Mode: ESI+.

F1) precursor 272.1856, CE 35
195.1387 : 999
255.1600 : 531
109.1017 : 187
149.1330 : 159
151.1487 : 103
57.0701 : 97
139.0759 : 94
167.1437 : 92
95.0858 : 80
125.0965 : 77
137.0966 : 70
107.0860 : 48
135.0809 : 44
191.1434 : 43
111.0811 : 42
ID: Ion formula C14H26NO4+; adduct and structure open. (p = 1.00). Observed at 9.3 min.
Fragment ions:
- 57.0701 C4H9+
- 95.0858 C7H11+
- 107.0860 C8H11+
- 109.1017 C8H13+
- 111.0811 C7H11O+
- 125.0965 C8H13O+
- 135.0809 C9H11O+
- 137.0966 C9H13O+
- 139.0759 C8H11O2+
- 149.1330 C11H17+
- 151.1487 C11H19+
- 167.1437 C11H19O+
- 191.1434 C13H19O+ (CH7NO3 lost)
- 195.1387 C12H19O2+ (C2H7NO2 lost)
- 255.1600 C14H23O4+ (NH3 lost)

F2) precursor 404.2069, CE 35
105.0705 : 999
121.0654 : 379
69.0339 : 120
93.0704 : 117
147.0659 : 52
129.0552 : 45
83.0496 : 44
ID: C22H30NO6+; most likely C22H26O6 as [M+NH4]+. No structure assigned. (p = 0.98). Observed at 9.3 min.
Candidates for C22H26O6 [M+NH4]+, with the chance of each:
- Cc1ccc(C2OC3COC(c4ccc(C)cc4)OC3C(C(O)CO)O2)cc1 (0.47)
- Cc1ccc(C2OCC(C(O)C(O)C3COC(c4ccc(C)cc4)O3)O2)cc1 (0.09)
- Cc1ccccc1C1OC2COC(c3ccccc3C)OC2C(C(O)CO)O1 (0.04)
- Cc1ccc(C2OCC(C3OC(c4ccc(C)cc4)OC3C(O)CO)O2)cc1 (0.03)
- other (0.37)
Fragment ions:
- 69.0339 C4H5O+
- 83.0496 C5H7O+
- 93.0704 C7H9+
- 105.0705 C8H9+
- 121.0654 C8H9O+
- 129.0552 C6H9O3+
- 147.0659 C6H11O4+

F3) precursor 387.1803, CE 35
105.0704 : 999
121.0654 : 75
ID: Ion formula C22H27O6+; adduct and structure open. (p = 0.99). Observed at 9.3 min.
Fragment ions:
- 105.0704 C8H9+
- 121.0654 C8H9O+

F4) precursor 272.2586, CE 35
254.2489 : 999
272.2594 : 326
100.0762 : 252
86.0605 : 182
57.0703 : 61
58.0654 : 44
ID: C16H34NO2+; most likely C16H33NO2 as [M+H]+. No structure assigned. (p = 0.80). Observed at 9.4 min.
Candidates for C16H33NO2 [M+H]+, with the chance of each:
- CCCCCCCCCCCCN1CCOC(O)C1 (in silico) (0.11)
- other (0.89)
Fragment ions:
- 57.0703 C4H9+
- 58.0654 C3H8N+
- 86.0605 C4H8NO+
- 100.0762 C5H10NO+
- 254.2489 C16H32NO+ (H2O lost)
- 272.2594 precursor

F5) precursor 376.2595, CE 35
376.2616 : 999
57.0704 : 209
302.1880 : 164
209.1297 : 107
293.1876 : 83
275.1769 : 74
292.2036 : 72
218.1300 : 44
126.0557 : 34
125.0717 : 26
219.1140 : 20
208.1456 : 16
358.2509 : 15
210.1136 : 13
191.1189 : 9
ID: Ion formula C21H34N3O3+; adduct and structure open. (p = 0.97). Observed at 9.4 min.
Fragment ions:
- 57.0704 C4H9+
- 125.0717 C6H9N2O+
- 126.0557 C6H8NO2+
- 191.1189 C11H15N2O+
- 208.1456 C11H18N3O+
- 209.1297 C11H17N2O2+
- 210.1136 C11H16NO3+
- 218.1300 C12H16N3O+
- 219.1140 C12H15N2O2+
- 275.1769 C16H23N2O2+
- 292.2036 C16H26N3O2+ (C5H8O lost)
- 293.1876 C16H25N2O3+ (C5H9N lost)
- 302.1880 C17H24N3O2+ (C4H10O lost)
- 358.2509 C21H32N3O2+ (H2O lost)
- 376.2616 precursor

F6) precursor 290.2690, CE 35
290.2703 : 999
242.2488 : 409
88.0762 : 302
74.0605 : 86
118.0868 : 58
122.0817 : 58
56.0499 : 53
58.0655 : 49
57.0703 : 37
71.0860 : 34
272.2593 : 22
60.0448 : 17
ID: Ion formula C16H36NO3+; adduct and structure open. Likely class: Organonitrogen compounds. (p = 0.99). Observed at 9.4 min.
Fragment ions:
- 56.0499 C3H6N+
- 57.0703 C4H9+
- 58.0655 C3H8N+
- 60.0448 C2H6NO+
- 71.0860 C5H11+
- 74.0605 C3H8NO+
- 88.0762 C4H10NO+
- 118.0868 C5H12NO2+
- 122.0817 C4H12NO3+
- 242.2488 C15H32NO+ (CH4O2 lost)
- 272.2593 C16H34NO2+ (H2O lost)
- 290.2703 precursor

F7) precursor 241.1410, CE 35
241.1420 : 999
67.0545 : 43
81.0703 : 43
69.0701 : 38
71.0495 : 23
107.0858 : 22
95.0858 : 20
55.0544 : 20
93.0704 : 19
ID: C11H22NaO4+; most likely C11H22O4 as [M+Na]+. No structure assigned. Another ion of the same compound would help confirm this. (p = 0.92). Observed at 9.5 min.
Fragment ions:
- 55.0544 C4H7+
- 67.0545 C5H7+
- 69.0701 C5H9+
- 71.0495 C4H7O+
- 81.0703 C6H9+
- 93.0704 C7H9+
- 95.0858 C7H11+
- 107.0858 C8H11+
- 241.1420 precursor

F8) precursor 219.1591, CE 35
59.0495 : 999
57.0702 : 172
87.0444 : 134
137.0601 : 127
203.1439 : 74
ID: C11H23O4+; most likely C11H22O4 as [M+H]+. No structure assigned. (p = 0.99). Observed at 9.6 min.
Fragment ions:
- 57.0702 C4H9+
- 59.0495 C3H7O+
- 87.0444 C4H7O2+

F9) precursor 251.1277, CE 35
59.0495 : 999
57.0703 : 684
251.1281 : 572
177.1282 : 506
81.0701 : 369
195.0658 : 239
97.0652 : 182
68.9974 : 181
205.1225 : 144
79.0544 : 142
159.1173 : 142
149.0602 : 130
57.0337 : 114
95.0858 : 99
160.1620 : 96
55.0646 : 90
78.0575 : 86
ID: C14H19O4+; most likely C14H18O4 as [M+H]+. No structure assigned. (p = 0.82). Observed at 9.6 min.
Candidates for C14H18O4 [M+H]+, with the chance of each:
- 1,4-ditert-butylfuro[3,4-c]furan-3,6-dione, CC(C)(C)C1=C2C(=O)OC(C(C)(C)C)=C2C(=O)O1 (0.15)
- C=CC1(C)COC(=O)C12OC(C(C)CC)=CC2=O (0.06)
- 3,6-ditert-butylfuro[3,2-b]furan-2,5-dione, CC(C)(C)C1=C2OC(=O)C(C(C)(C)C)=C2OC1=O (0.06)
- other (0.73)
Fragment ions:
- 57.0337 C3H5O+
- 57.0703 C4H9+
- 59.0495 C3H7O+
- 68.9974 C3HO2+
- 79.0544 C6H7+
- 81.0701 C6H9+
- 95.0858 C7H11+
- 97.0652 C6H9O+
- 149.0602 C9H9O2+
- 159.1173 C12H15+ (C2H4O4 lost)
- 177.1282 C12H17O+ (C2H2O3 lost)
- 195.0658 C10H11O4+ (C4H8 lost)
- 205.1225 C13H17O2+ (CH2O2 lost)
- 251.1281 precursor

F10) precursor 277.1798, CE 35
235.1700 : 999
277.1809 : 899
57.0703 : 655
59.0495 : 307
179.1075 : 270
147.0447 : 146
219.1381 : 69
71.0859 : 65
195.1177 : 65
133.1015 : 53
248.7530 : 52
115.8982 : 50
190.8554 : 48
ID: Ion formula C17H25O3+; adduct and structure open. (p = 0.99). Observed at 9.6 min.
Fragment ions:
- 57.0703 C4H9+
- 59.0495 C3H7O+
- 71.0859 C5H11+
- 133.1015 C10H13+
- 147.0447 C9H7O2+
- 179.1075 C11H15O2+ (C6H10O lost)
- 195.1177 C15H15+ (C2H10O3 lost)
- 219.1381 C14H19O2+ (C3H6O lost)
- 235.1700 C15H23O2+ (C2H2O lost)
- 277.1809 precursor

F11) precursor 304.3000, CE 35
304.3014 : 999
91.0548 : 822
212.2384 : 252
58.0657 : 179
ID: [M]+ of C21H38N: Benzododecinium, CCCCCCCCCCCC[N+](C)(C)Cc1ccccc1, or an isomer much like it. (p = 0.97). Observed at 9.6 min.
Candidates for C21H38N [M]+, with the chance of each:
- Benzododecinium, CCCCCCCCCCCC[N+](C)(C)Cc1ccccc1 (0.97)
- other (0.03)
Fragment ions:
- 58.0657 C3H8N+
- 91.0548 C7H7+
- 212.2384 C14H30N+ (C7H8 lost)
- 304.3014 precursor

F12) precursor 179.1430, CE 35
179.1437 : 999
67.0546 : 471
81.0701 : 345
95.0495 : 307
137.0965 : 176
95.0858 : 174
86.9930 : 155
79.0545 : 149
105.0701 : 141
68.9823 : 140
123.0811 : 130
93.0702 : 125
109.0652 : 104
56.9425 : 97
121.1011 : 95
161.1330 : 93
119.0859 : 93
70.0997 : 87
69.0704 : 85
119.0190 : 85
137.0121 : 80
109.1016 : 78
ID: Ion formula C12H19O+; adduct and structure open. (p = 0.99). Observed at 9.6 min.
Fragment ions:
- 67.0546 C5H7+
- 69.0704 C5H9+
- 79.0545 C6H7+
- 81.0701 C6H9+ (C6H10O lost)
- 93.0702 C7H9+ (C5H10O lost)
- 95.0495 C6H7O+ (C6H12 lost)
- 95.0858 C7H11+ (C5H8O lost)
- 105.0701 C8H9+ (C4H10O lost)
- 109.0652 C7H9O+ (C5H10 lost)
- 109.1016 C8H13+ (C4H6O lost)
- 119.0859 C9H11+ (C3H8O lost)
- 121.1011 C9H13+ (C3H6O lost)
- 123.0811 C8H11O+ (C4H8 lost)
- 137.0965 C9H13O+ (C3H6 lost)
- 161.1330 C12H17+ (H2O lost)
- 179.1437 precursor

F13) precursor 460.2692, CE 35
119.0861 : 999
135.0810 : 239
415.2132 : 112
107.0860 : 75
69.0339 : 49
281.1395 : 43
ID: Formula only (level 4): ion C26H38NO6+; adduct uncertain. Observed at 9.7 min.
Fragment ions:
- 69.0339 C4H5O+
- 107.0860 C8H11+
- 119.0861 C9H11+
- 135.0810 C9H11O+
- 281.1395 C15H21O5+
- 415.2132 C24H31O6+ (C2H7N lost)

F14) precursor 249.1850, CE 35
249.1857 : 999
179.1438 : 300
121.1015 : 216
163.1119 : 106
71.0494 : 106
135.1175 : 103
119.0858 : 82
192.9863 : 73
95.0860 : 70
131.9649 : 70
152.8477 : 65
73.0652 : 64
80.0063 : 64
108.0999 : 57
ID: Ion formula C16H25O2+; adduct and structure open. (p = 0.92). Observed at 9.7 min.
Candidates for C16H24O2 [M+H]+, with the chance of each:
- C=C(C(=O)OC)C1CCC2(C)CCCC(C)=C2C1 (0.13)
- Methyl artemisinate, C=C(C(=O)OC)C1CCC(C)C2CCC(C)=CC12 (0.03)
- other (0.84)
Fragment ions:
- 71.0494 C4H7O+
- 73.0652 C4H9O+
- 95.0860 C7H11+
- 119.0858 C9H11+
- 121.1015 C9H13+
- 135.1175 C10H15+
- 163.1119 C11H15O+ (C5H10O lost)
- 179.1438 C12H19O+ (C4H6O lost)
- 249.1857 precursor

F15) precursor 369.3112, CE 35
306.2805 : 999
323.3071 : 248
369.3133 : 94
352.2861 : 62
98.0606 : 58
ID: C21H41N2O3+; most likely C21H40N2O3 as [M+H]+. No structure assigned. (p = 0.95). Observed at 9.8 min.
Fragment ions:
- 98.0606 C5H8NO+
- 306.2805 C20H36NO+ (CH5NO2 lost)
- 323.3071 C20H39N2O+ (CH2O2 lost)
- 352.2861 C21H38NO3+ (NH3 lost)
- 369.3133 precursor

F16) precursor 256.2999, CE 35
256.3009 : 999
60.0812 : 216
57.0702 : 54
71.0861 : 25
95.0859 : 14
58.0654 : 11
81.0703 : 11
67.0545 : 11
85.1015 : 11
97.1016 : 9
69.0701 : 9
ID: C17H38N, [M]+: Trimethyltetradecylammonium or an isomer (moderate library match). C(CCC)CCCCCCCCCC[N+](C)(C)C Chain isomers are possible. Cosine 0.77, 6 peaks. Observed at 9.8 min.
Fragment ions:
- 57.0702 C4H9+
- 58.0654 C3H8N+
- 60.0812 C3H10N+
- 69.0701 C5H9+
- 71.0861 C5H11+
- 85.1015 C6H13+
- 256.3009 precursor

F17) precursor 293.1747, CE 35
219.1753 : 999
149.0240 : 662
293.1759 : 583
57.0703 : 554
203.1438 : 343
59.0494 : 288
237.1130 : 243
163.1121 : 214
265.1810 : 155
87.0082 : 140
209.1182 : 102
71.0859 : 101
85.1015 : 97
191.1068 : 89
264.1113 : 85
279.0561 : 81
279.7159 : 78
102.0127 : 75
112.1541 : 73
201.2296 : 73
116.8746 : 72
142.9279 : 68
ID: C17H25O4+; most likely C17H24O4 as [M+H]+. No structure assigned. (p = 0.95). Observed at 9.8 min.
Fragment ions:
- 57.0703 C4H9+
- 59.0494 C3H7O+
- 71.0859 C5H11+
- 85.1015 C6H13+
- 87.0082 C3H3O3+
- 149.0240 C8H5O3+
- 163.1121 C11H15O+
- 191.1068 C12H15O2+
- 203.1438 C14H19O+ (C3H6O3 lost)
- 209.1182 C12H17O3+ (C5H8O lost)
- 219.1753 C15H23O+ (C2H2O3 lost)
- 237.1130 C13H17O4+ (C4H8 lost)
- 265.1810 C16H25O3+ (CO lost)
- 293.1759 precursor

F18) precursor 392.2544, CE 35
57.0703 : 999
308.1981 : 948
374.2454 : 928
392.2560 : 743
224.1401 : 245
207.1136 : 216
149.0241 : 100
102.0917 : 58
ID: Tentative composition C21H34N3O4+. (p = 0.75). Observed at 9.8 min.
Fragment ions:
- 57.0703 C4H9+
- 102.0917 C5H12NO+
- 149.0241 C8H5O3+
- 207.1136 C11H15N2O2+
- 224.1401 C11H18N3O2+
- 308.1981 C16H26N3O3+ (C5H8O lost)
- 374.2454 C21H32N3O3+ (H2O lost)
- 392.2560 precursor

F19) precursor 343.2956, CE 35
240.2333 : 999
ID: [M+H]+, C19H38N2O3, CCCCCCCCCCCC(=O)NCCC[N+](C)(C)CC(=O)[O-], Lauramidopropyl betaine [level 2] Chain, branch and double-bond positions are not determined. Observed at 9.9 min.
Fragment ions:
- 240.2333 C15H30NO+

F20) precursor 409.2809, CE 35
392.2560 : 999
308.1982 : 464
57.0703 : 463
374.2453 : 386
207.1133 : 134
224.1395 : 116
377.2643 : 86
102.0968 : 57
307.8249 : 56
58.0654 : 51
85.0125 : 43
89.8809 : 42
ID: Tentative composition C21H37N4O4+. (p = 0.89). Observed at 9.9 min.
Candidates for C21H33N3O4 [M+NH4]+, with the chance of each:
- CC(C)(C)C(=O)Nc1cc(NC(=O)C(C)(C)C)c(O)c(NC(=O)C(C)(C)C)c1 (in silico) (0.17)
- other (0.83)
Fragment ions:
- 57.0703 C4H9+
- 58.0654 C3H8N+
- 207.1133 C11H15N2O2+
- 224.1395 C11H18N3O2+
- 308.1982 C16H26N3O3+
- 374.2453 C21H32N3O3+ (H2O + NH3 lost)
- 392.2560 C21H34N3O4+ (NH3 lost)

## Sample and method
Organism or sample type: Vibrio cholerae
Mass spectrometer: Thermo Fusion Orbitrap
This injection: strain: N16961 background; method: rp pos; material: bacterial cells; factor: mutanat; sample source: Bacterial origin
Data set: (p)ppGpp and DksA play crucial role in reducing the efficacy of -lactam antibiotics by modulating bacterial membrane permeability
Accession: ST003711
